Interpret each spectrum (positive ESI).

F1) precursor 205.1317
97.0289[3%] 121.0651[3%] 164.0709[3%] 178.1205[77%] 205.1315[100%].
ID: The ion is C10H18N2NaO+. Estimated probability 0.94. It comes off at 272 s.
Peaks:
- m/z 178.1205 C9H17NNaO+ loss of HCN
- m/z 205.1315 precursor

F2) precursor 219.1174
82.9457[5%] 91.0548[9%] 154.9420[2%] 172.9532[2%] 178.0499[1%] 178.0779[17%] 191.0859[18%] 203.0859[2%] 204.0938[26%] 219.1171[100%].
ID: The ion is C17H15+. Estimated probability 0.99. It comes off at 356 s.
Peaks:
- m/z 91.0548 C7H7+
- m/z 178.0779 C14H10+•
- m/z 191.0859 C15H11+ loss of C2H4
- m/z 203.0859 C16H11+ loss of CH4
- m/z 204.0938 C16H12+•
- m/z 219.1171 precursor

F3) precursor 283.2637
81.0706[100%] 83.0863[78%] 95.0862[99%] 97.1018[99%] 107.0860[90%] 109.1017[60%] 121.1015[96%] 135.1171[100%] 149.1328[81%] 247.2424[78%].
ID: C18H34O2, [M+H]+: FA 18:1 or an isomer (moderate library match). Compound class: fatty acid. It comes off at 578 s.
Peaks:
- m/z 81.0706 C6H9+
- m/z 83.0863 C6H11+
- m/z 95.0862 C7H11+
- m/z 97.1018 C7H13+
- m/z 107.0860 C8H11+
- m/z 109.1017 C8H13+
- m/z 121.1015 C9H13+
- m/z 135.1171 C10H15+
- m/z 149.1328 C11H17+
- m/z 247.2424 C18H31+ loss of 2 H2O

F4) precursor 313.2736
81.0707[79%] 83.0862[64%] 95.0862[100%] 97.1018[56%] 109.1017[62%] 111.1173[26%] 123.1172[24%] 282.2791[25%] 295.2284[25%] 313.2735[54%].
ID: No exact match. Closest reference: FA 18:2;O ([M+H]+ 297.2424), shifted by +16.0313 (+CH4). That gives C19H36O3 ([M+H]+). The scaffold is a hypothesis. It comes off at 599 s.
Peaks:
- m/z 81.0707 C6H9+
- m/z 83.0862 C6H11+
- m/z 95.0862 C7H11+
- m/z 97.1018 C7H13+
- m/z 109.1017 C8H13+
- m/z 111.1173 C8H15+
- m/z 123.1172 C9H15+
- m/z 313.2735 precursor

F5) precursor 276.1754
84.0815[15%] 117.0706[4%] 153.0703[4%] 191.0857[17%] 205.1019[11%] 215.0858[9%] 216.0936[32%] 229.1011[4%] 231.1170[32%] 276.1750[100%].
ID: The ion is C20H22N+. Class: Dibenzocycloheptenes. Estimated probability 1.00. It comes off at 369 s.
Peaks:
- m/z 84.0815 C5H10N+
- m/z 117.0706 C9H9+
- m/z 153.0703 C12H9+
- m/z 191.0857 C15H11+ loss of C5H11N
- m/z 205.1019 C16H13+ loss of C4H9N
- m/z 216.0936 C17H12+•
- m/z 231.1170 C18H15+ loss of C2H7N
- m/z 276.1750 precursor

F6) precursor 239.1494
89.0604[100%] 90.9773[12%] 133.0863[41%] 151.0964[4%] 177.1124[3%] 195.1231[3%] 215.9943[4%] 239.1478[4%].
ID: The ion is C10H23O6+. Class: Organooxygen compounds. May be an in-source fragment. Estimated probability 1.00. It comes off at 143 s.
Peaks:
- m/z 89.0604 C4H9O2+
- m/z 133.0863 C6H13O3+
- m/z 239.1478 precursor

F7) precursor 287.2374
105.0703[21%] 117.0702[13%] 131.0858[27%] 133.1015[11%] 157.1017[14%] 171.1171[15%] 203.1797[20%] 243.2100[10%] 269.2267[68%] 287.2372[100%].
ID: The ion is C20H31O+. Estimated probability 1.00. It comes off at 615 s.
Peaks:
- m/z 105.0703 C8H9+
- m/z 117.0702 C9H9+
- m/z 131.0858 C10H11+
- m/z 133.1015 C10H13+
- m/z 157.1017 C12H13+
- m/z 171.1171 C13H15+
- m/z 203.1797 C15H23+ loss of C5H8O
- m/z 269.2267 C20H29+ loss of H2O
- m/z 287.2372 precursor

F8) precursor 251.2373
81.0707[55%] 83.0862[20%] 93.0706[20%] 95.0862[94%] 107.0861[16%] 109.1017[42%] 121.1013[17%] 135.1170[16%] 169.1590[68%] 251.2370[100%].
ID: The ion is C17H31O+. Estimated probability 0.99. It comes off at 582 s.
Peaks:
- m/z 81.0707 C6H9+
- m/z 83.0862 C6H11+
- m/z 93.0706 C7H9+
- m/z 95.0862 C7H11+
- m/z 107.0861 C8H11+
- m/z 109.1017 C8H13+
- m/z 121.1013 C9H13+
- m/z 135.1170 C10H15+
- m/z 169.1590 C11H21O+ loss of C6H10
- m/z 251.2370 precursor

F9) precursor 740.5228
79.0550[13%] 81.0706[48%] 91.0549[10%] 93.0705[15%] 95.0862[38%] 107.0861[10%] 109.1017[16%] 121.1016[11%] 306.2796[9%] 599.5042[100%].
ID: phosphatidylethanolamine; PE 36:4; C41H74NO8P; [M+H]+. It comes off at 633 s.
Peaks:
- m/z 79.0550 C6H7+
- m/z 81.0706 C6H9+
- m/z 91.0549 C7H7+
- m/z 93.0705 C7H9+
- m/z 95.0862 C7H11+
- m/z 107.0861 C8H11+
- m/z 109.1017 C8H13+
- m/z 121.1016 C9H13+
- m/z 306.2796 C20H36NO+
- m/z 599.5042 C39H67O4+

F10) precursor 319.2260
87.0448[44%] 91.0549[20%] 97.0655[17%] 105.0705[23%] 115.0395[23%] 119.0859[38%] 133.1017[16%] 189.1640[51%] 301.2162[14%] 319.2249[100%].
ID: The ion is C18H32NaO3+. Another ion of the same compound would help confirm this. Estimated probability 0.91. It comes off at 585 s.
Peaks:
- m/z 87.0448 C4H7O2+
- m/z 91.0549 C7H7+
- m/z 97.0655 C6H9O+
- m/z 105.0705 C8H9+
- m/z 115.0395 C5H7O3+
- m/z 119.0859 C9H11+
- m/z 133.1017 C10H13+
- m/z 189.1640 C14H21+
- m/z 319.2249 precursor

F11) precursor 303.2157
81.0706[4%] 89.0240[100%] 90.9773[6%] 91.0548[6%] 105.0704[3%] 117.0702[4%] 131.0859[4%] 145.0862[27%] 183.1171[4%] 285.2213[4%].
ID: Ion C16H31O5+, likely [M+H]+ of C16H30O5; structure open. Estimated probability 0.94. It comes off at 596 s.
Peaks:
- m/z 81.0706 C6H9+
- m/z 89.0240 C3H5O3+
- m/z 91.0548 C7H7+
- m/z 145.0862 C7H13O3+

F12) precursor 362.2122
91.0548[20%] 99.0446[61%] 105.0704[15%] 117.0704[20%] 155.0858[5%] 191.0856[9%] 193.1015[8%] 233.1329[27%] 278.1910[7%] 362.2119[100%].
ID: The ion is C24H28NO2+. Class: Dibenzocycloheptenes. Estimated probability 1.00. It comes off at 396 s.
Peaks:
- m/z 91.0548 C7H7+
- m/z 99.0446 C5H7O2+
- m/z 105.0704 C8H9+
- m/z 117.0704 C9H9+
- m/z 155.0858 C12H11+
- m/z 191.0856 C15H11+
- m/z 193.1015 C15H13+
- m/z 233.1329 C18H17+
- m/z 278.1910 C20H24N+ loss of C4H4O2
- m/z 362.2119 precursor

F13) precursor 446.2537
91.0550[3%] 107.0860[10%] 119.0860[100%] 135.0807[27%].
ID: Ion C25H36NO6+, likely [M+NH4]+ of C25H32O6; structure open. Estimated probability 0.90. It comes off at 499 s.
Candidates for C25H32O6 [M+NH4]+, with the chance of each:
- Cc1ccc(C2OC(C(O)CO)C3OC(c4ccc(C)c(C)c4)OC(C)C3O2)cc1C, p=13%
- Cc1ccc(C2OC3COC(c4ccc(C(C)C)cc4)OC3C(C(O)CO)O2)cc1C, p=9%
- Cc1ccc(C2OCC3OC(c4ccc(C(C)C)cc4)OC(C(O)CO)C3O2)cc1C, p=5%
- other, p=73%
Peaks:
- m/z 107.0860 C8H11+
- m/z 119.0860 C9H11+
- m/z 135.0807 C9H11O+

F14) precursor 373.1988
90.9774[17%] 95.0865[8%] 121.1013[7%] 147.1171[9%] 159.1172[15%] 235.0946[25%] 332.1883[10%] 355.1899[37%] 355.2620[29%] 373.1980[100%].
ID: Ion C20H30NaO5+, likely [M+Na]+ of C20H30O5; structure open. Estimated probability 0.97. It comes off at 537 s.
Peaks:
- m/z 95.0865 C7H11+
- m/z 121.1013 C9H13+
- m/z 147.1171 C11H15+
- m/z 159.1172 C12H15+
- m/z 235.0946 C11H16NaO4+
- m/z 355.1899 C20H28NaO4+ loss of H2O
- m/z 373.1980 precursor

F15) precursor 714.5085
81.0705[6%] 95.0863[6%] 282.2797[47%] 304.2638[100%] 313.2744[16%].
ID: The ion is C39H73NO8P+. Class: Glycerophospholipids. Estimated probability 0.98. It comes off at 590 s.
Peaks:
- m/z 81.0705 C6H9+
- m/z 95.0863 C7H11+
- m/z 282.2797 C18H36NO+
- m/z 304.2638 C20H34NO+
- m/z 313.2744 C19H37O3+

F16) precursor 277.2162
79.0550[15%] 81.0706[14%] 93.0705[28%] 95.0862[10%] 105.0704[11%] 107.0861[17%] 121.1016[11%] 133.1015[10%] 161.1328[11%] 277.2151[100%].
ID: Tentative: FA 18:4 (C18H28O2, [M+H]+). Class: fatty acid. It comes off at 573 s.
Peaks:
- m/z 79.0550 C6H7+
- m/z 81.0706 C6H9+
- m/z 93.0705 C7H9+
- m/z 95.0862 C7H11+
- m/z 105.0704 C8H9+
- m/z 107.0861 C8H11+
- m/z 121.1016 C9H13+
- m/z 133.1015 C10H13+
- m/z 161.1328 C12H17+
- m/z 277.2151 precursor

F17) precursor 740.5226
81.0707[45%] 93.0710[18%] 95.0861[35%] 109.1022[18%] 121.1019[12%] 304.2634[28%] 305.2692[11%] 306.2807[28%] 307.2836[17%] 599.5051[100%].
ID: Level 3: PE 36:4 | C41H74NO8P | [M+H]+. It comes off at 825 s.
Peaks:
- m/z 81.0707 C6H9+
- m/z 93.0710 C7H9+
- m/z 95.0861 C7H11+
- m/z 109.1022 C8H13+
- m/z 121.1019 C9H13+
- m/z 304.2634 C20H34NO+
- m/z 306.2807 C20H36NO+
- m/z 599.5051 C39H67O4+

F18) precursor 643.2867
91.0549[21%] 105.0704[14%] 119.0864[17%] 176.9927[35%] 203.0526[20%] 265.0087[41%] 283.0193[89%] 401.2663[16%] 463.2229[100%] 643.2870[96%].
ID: Lipid LPI 20:4 (C29H49O12P, [M+Na]+); chains and positions are not fixed. Estimated probability 0.91. It comes off at 535 s.
Peaks:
- m/z 91.0549 C7H7+
- m/z 105.0704 C8H9+
- m/z 119.0864 C9H11+
- m/z 176.9927 C3H7NaO5P+
- m/z 203.0526 C6H12NaO6+
- m/z 265.0087 C6H11NaO8P+
- m/z 283.0193 C6H13NaO9P+
- m/z 463.2229 C23H37NaO6P+
- m/z 643.2870 precursor

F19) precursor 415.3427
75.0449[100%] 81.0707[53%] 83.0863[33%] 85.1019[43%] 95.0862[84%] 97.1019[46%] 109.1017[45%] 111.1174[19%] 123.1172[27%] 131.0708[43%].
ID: The ion is C24H47O5+. Estimated probability 0.96. It comes off at 626 s.
Peaks:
- m/z 75.0449 C3H7O2+
- m/z 81.0707 C6H9+
- m/z 83.0863 C6H11+
- m/z 85.1019 C6H13+
- m/z 95.0862 C7H11+
- m/z 97.1019 C7H13+
- m/z 109.1017 C8H13+
- m/z 111.1174 C8H15+
- m/z 123.1172 C9H15+
- m/z 131.0708 C6H11O3+

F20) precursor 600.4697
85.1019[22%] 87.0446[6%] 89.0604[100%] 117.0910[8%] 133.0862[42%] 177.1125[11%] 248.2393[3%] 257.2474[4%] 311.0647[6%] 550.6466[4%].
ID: Formula C30H62O10, ion [M+NH4]+. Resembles Polidocanol (CCCCCCCCCCCCOCCOCCOCCOCCOCCOCCOCCOCCOCCO) but not peak for peak; possibly an isomer. Branching and double-bond position are not determined by this spectrum. Class: Organic oxygen compounds / Organooxygen compounds. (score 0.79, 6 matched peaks). It comes off at 588 s.
Peaks:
- m/z 85.1019 C6H13+
- m/z 89.0604 C4H9O2+
- m/z 117.0910 C6H13O2+
- m/z 133.0862 C6H13O3+
- m/z 177.1125 C8H17O4+
- m/z 257.2474 C16H33O2+

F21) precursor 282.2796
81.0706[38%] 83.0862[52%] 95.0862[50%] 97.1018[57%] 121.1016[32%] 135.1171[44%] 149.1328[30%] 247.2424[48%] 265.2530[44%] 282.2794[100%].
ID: The ion is C18H36NO+. Class: Fatty Acyls. Estimated probability 1.00. It comes off at 617 s.
Peaks:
- m/z 81.0706 C6H9+
- m/z 83.0862 C6H11+
- m/z 95.0862 C7H11+
- m/z 97.1018 C7H13+
- m/z 121.1016 C9H13+
- m/z 135.1171 C10H15+
- m/z 149.1328 C11H17+
- m/z 247.2424 C18H31+ loss of H2O + NH3
- m/z 265.2530 C18H33O+ loss of NH3
- m/z 282.2794 precursor

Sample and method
Organism: Mus musculus
Mass spectrometer: Q Exactive
Preparation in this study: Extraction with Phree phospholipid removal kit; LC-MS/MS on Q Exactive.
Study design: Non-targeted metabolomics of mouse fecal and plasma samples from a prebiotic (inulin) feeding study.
Treatment: inulin prebiotic
Material: plasma
Extract: Phree phospholipid removal kit
Project: Plasma and Fecal Samples
Repository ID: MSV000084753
